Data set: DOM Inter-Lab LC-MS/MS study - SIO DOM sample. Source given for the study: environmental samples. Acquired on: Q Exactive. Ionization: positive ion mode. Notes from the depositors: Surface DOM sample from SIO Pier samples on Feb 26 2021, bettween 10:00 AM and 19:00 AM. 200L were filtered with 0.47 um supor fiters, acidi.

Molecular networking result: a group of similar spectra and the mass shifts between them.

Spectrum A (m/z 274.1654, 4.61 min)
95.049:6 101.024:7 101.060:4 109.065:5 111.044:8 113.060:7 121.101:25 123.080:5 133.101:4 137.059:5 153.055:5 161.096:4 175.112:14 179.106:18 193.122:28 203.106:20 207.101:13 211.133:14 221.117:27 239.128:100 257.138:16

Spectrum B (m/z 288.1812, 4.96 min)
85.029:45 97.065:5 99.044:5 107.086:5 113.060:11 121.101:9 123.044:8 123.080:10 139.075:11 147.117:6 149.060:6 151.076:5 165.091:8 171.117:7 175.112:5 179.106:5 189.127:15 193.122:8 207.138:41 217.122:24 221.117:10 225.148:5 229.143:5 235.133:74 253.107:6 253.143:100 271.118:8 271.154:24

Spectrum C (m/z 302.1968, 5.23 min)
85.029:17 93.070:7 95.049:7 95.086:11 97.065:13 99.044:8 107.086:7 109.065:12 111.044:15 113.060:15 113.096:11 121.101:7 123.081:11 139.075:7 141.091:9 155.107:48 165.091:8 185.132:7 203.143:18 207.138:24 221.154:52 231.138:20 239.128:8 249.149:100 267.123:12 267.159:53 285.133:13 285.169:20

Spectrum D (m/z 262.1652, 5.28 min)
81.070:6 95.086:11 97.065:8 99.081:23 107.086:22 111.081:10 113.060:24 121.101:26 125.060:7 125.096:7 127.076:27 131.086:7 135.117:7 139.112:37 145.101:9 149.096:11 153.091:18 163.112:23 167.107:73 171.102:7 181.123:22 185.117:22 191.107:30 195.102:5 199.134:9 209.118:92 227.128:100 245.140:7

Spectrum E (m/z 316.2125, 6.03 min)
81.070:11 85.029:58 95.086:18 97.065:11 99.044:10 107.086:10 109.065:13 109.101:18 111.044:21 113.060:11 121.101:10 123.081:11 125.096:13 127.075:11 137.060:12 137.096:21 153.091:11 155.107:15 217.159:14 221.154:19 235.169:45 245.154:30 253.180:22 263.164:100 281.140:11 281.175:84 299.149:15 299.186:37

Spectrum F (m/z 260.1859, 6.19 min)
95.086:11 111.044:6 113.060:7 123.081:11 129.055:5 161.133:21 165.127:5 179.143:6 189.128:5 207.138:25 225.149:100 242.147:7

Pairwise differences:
B vs A: delta m/z 14.016, +CH2
E vs B: delta m/z 28.031, +C2H4
C vs B: delta m/z 14.016, +CH2
A vs D: delta m/z 12.000, +C
A vs F: delta m/z 13.980, +O -H2

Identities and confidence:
B: acylcarnitine; CAR 7:1;O; C14H25NO5; [M+H]+.
A: Likely formula C13H20O5 ([M+NH4]+, ion C13H24NO5+).
E: Ion formula C16H30NO5+; adduct and structure open.
C: Ion formula C15H28NO5+; adduct and structure open. Estimated probability 1.00.
D: Likely formula C12H20O5 ([M+NH4]+, ion C12H24NO5+).
F: Likely formula C13H22O4 ([M+NH4]+, ion C13H26NO4+). Estimated probability 0.96.
